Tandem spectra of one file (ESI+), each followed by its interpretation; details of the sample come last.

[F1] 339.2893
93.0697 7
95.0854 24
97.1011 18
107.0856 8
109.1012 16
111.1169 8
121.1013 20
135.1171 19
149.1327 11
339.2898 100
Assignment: Main product ions: 135.1171 C10H15+, 121.1013 C9H13+, 97.1011 C7H13+, 95.0854 C7H11+. The ion is C21H39O3+. Retention time: 63.4 min.

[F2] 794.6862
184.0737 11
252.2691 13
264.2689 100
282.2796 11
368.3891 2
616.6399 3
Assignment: Assigned ions: 282.2796 C18H36NO+, 264.2689 C18H34N+, 252.2691 C17H34N+. Ion C48H92NO7+, likely [M+H-H2O]+ of C48H93NO8; structure open. Likely class: Sphingolipids. Retention time: 63.6 min.

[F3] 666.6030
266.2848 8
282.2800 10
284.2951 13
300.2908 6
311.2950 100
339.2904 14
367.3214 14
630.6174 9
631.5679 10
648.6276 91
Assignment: Peaks explained: 367.3214 C23H43O3+, 311.2950 C20H39O2+. Ion C41H80NO5+, likely [M+NH4]+ of C41H76O5; structure open. Likely class: Glycerolipids. Retention time: 63.7 min.

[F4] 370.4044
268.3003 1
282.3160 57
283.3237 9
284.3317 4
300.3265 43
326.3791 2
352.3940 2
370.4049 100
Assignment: Fragment formulas: 300.3265 C19H42NO+, 282.3160 C19H40N+. The ion is C24H52NO+. Likely class: Organonitrogen compounds. Retention time: 63.9 min.

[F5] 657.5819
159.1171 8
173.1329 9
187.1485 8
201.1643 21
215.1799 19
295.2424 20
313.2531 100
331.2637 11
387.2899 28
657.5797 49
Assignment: Main product ions: 387.2899 C25H39O3+, 331.2637 C22H35O2+, 313.2531 C22H33O+, 295.2424 C22H31+, 215.1799 C16H23+, 201.1643 C15H21+. The ion is C43H77O4+. Likely class: Glycerolipids. Retention time: 64.0 min.

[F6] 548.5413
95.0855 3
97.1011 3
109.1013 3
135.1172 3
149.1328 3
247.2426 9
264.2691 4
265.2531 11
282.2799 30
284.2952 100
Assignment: Assigned ions: 284.2952 C18H38NO+, 282.2799 C18H36NO+. The ion is C36H70NO2+. Likely class: Fatty Acyls. Retention time: 64.6 min.

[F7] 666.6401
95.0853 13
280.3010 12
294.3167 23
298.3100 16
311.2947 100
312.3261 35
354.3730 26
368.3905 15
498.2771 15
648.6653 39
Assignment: Fragment formulas: 354.3730 C23H48NO+, 312.3261 C20H42NO+, 311.2947 C20H39O2+. The ion is C42H84NO4+. Retention time: 64.8 min.
Structure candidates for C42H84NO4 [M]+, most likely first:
dimethylbis[2-(octadecanoyloxy)ethyl]azanium, CCCCCCCCCCCCCCCCCC(=O)OCC[N+](C)(C)CCOC(=O)CCCCCCCCCCCCCCCCC, p=0.15
not listed, p=0.85

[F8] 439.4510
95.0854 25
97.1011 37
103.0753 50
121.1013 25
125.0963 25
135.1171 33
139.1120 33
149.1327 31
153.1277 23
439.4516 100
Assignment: Peaks explained: 149.1327 C11H17+, 139.1120 C9H15O+, 135.1171 C10H15+, 121.1013 C9H13+, 103.0753 C5H11O2+, 97.1011 C7H13+. The ion is C29H59O2+. Likely class: Fatty Acyls. Retention time: 64.9 min.

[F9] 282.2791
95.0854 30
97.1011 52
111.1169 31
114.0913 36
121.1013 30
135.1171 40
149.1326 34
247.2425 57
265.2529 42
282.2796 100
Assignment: Assigned ions: 247.2425 C18H31+, 97.1011 C7H13+. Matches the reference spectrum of FA 18:1 amide: C18H35NO, ion [M+H]+. Double-bond position and branching are not determined. (fatty acid amide). Retention time: 65.0 min.

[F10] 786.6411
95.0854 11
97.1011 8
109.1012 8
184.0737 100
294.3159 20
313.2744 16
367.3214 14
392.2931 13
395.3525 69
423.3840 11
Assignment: Main product ions: 395.3525 C25H47O3+, 313.2744 C19H37O3+, 294.3159 C20H40N+, 184.0737 C5H15NO4P+. The ion is C45H89NO7P+. Likely class: Glycerophospholipids. Retention time: 65.1 min.

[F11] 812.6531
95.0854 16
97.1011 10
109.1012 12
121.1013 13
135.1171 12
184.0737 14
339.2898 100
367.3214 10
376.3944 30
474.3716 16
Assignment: Assigned ions: 376.3944 C26H50N+, 339.2898 C21H39O3+. Ion C47H91NO7P+, likely [M+H]+ of C47H90NO7P; structure open. Likely class: Glycerophospholipids. Retention time: 65.1 min.

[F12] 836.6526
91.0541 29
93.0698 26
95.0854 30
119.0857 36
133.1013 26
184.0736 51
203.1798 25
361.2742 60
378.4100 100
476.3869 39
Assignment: Fragment formulas: 378.4100 C26H52N+, 361.2742 C23H37O3+. The ion is C49H91NO7P+. Likely class: Glycerophospholipids. Retention time: 65.6 min.

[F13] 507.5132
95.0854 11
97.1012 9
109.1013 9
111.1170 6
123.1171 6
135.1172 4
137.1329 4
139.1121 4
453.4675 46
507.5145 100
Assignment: Fragment formulas: 453.4675 C30H61O2+, 95.0854 C7H11+. Ion formula probably C34H67O2+. Retention time: 65.8 min.

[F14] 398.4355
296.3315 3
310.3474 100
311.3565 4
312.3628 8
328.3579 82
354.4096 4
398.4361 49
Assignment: The ion is C26H56NO+. Retention time: 66.3 min.

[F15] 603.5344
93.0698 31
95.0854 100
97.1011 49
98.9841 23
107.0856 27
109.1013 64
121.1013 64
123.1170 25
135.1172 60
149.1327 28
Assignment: Main product ions: 121.1013 C9H13+, 109.1013 C8H13+, 95.0854 C7H11+. Ion C39H71O4+, likely [M+H-H2O]+ of C39H72O5; structure open. Likely class: Glycerolipids. Retention time: 66.5 min.

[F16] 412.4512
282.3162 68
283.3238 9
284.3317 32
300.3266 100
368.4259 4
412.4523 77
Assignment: Main product ions: 368.4259 C25H54N+, 300.3266 C19H42NO+, 284.3317 C19H42N+, 282.3162 C19H40N+. Ion C27H58NO+, likely [M]+ of C27H58NO; structure open. Likely class: Organonitrogen compounds. Retention time: 66.8 min.

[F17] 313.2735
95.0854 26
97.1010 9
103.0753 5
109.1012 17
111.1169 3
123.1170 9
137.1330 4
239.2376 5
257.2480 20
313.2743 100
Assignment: Fragment formulas: 257.2480 C16H33O2+, 239.2376 C16H31O+, 123.1170 C9H15+, 109.1012 C8H13+, 97.1010 C7H13+, 95.0854 C7H11+. The ion is C19H37O3+. Likely class: Glycerolipids. Retention time: 66.9 min.

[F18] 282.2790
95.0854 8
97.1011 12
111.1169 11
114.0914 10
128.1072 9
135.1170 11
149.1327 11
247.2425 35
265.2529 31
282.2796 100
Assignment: Assigned ions: 265.2529 C18H33O+, 247.2425 C18H31+. FA 18:1 amide, C18H35NO, [M+H]+ (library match). Belongs to fatty acid amide. Retention time: 67.1 min.

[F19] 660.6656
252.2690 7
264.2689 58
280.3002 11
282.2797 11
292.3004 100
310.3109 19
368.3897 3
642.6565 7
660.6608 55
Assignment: Assigned ions: 310.3109 C20H40NO+, 292.3004 C20H38N+, 282.2797 C18H36NO+, 280.3002 C19H38N+, 264.2689 C18H34N+, 252.2690 C17H34N+. Lipid: Cer 44:1;O2 (C44H87NO3, [M+H-H2O]+). Only the total of carbons and double bonds is known. Retention time: 67.1 min.

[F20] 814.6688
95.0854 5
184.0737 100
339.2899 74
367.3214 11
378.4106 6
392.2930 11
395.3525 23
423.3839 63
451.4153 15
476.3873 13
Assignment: Fragment formulas: 339.2899 C21H39O3+, 184.0737 C5H15NO4P+. The ion is C47H93NO7P+. Likely class: Glycerophospholipids. Retention time: 67.2 min.

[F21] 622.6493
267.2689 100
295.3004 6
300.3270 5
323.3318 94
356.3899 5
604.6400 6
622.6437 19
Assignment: Peaks explained: 604.6400 C41H82NO+, 323.3318 C22H43O+, 267.2689 C18H35O+. Ion formula probably C41H84NO2+. Retention time: 67.5 min.

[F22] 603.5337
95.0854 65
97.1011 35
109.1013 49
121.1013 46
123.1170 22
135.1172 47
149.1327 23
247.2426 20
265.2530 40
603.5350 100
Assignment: Assigned ions: 265.2530 C18H33O+, 135.1172 C10H15+, 121.1013 C9H13+, 109.1013 C8H13+, 97.1011 C7H13+, 95.0854 C7H11+. Ion C39H71O4+, likely [M+H-H2O]+ of C39H72O5; structure open. Likely class: Glycerolipids. Retention time: 67.6 min.

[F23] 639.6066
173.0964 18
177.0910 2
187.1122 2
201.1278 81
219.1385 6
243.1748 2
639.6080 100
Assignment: Assigned ions: 219.1385 C14H19O2+, 201.1278 C14H17O+, 173.0964 C12H13O+. Formula only (level 4): C44H78O2, [M+H]+. Retention time: 67.8 min.

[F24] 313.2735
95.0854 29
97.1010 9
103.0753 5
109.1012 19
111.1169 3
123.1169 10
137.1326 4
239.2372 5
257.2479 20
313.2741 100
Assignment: Peaks explained: 257.2479 C16H33O2+, 109.1012 C8H13+, 95.0854 C7H11+. The ion is C19H37O3+. Likely class: Glycerolipids. Retention time: 68.2 min.

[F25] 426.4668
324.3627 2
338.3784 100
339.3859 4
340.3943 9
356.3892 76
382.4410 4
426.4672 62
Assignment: Peaks explained: 356.3892 C23H50NO+, 340.3943 C23H50N+, 338.3784 C23H48N+. The ion is C28H60NO+. Likely class: Organonitrogen compounds. Retention time: 68.2 min.

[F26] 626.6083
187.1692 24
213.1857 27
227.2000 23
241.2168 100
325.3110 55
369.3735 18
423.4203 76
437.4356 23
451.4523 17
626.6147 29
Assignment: Peaks explained: 423.4203 C28H55O2+, 325.3110 C21H41O2+, 241.2168 C15H29O2+, 213.1857 C13H25O2+. Ion C39H80NO4+, likely [M+NH4]+ of C39H76O4; structure open. Retention time: 68.6 min.
Structure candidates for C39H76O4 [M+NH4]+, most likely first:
8-tetracosanoyloxypentadecanoic acid, CCCCCCCCCCCCCCCCCCCCCCCC(=O)OC(CCCCCCC)CCCCCCC(=O)O, p=0.07
CCCCCCCCCCCCCCCCCCCC(CCCCCCCC(=O)O)OC(=O)CCCCCCCCCC (in silico), p=0.06
2-octadecanoyloxypropyl octadecanoate, CCCCCCCCCCCCCCCCCC(=O)OCC(C)OC(=O)CCCCCCCCCCCCCCCCC, p=0.05
7-tetracosanoyloxypentadecanoic acid, CCCCCCCCCCCCCCCCCCCCCCCC(=O)OC(CCCCCCCC)CCCCCC(=O)O, p=0.04
9-tetracosanoyloxypentadecanoic acid, CCCCCCCCCCCCCCCCCCCCCCCC(=O)OC(CCCCCC)CCCCCCCC(=O)O, p=0.04
not listed, p=0.74

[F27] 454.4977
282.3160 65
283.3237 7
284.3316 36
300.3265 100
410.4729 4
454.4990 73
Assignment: Fragment formulas: 300.3265 C19H42NO+, 284.3316 C19H42N+, 282.3160 C19H40N+. Ion C30H64NO+, likely [M]+ of C30H64NO; structure open. Retention time: 68.9 min.

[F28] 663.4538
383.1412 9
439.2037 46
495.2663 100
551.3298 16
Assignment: Assigned ions: 551.3298 C34H48O4P+, 495.2663 C30H40O4P+, 439.2037 C26H32O4P+, 383.1412 C22H24O4P+. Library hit: Tris(2,4-di-tert-butylphenyl)phosphate; C42H63O4P; [M+H]+; CC(C)(C)c1ccc(OP(=O)(Oc2ccc(C(C)(C)C)cc2C(C)(C)C)Oc2ccc(C(C)(C)C)cc2C(C)(C)C)c(C(C)(C)C)c1. Compound class: Organic phosphoric acids and derivatives. Retention time: 69.2 min.

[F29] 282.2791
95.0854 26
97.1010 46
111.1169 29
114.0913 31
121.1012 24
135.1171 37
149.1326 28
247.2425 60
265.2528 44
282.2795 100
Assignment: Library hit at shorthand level: FA 18:1 amide | C18H35NO | [M+H]+. Belongs to fatty acid amide. Retention time: 69.3 min.

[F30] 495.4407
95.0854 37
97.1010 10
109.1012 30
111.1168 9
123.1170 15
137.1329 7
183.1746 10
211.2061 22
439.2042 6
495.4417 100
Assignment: Fragments: 211.2061 C14H27O+, 183.1746 C12H23O+, 123.1170 C9H15+, 109.1012 C8H13+, 97.1010 C7H13+, 95.0854 C7H11+. The ion is C31H59O4+. Likely class: Glycerolipids. Retention time: 69.6 min.

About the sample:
Organism or sample type: Homo sapiens
Acquired on: LTQ Orbitrap Velos
Run details: material: Calu-3 2B4 cells; treatment: mock infection; method: lipidomics, positive mode; time: 18 hours
Project: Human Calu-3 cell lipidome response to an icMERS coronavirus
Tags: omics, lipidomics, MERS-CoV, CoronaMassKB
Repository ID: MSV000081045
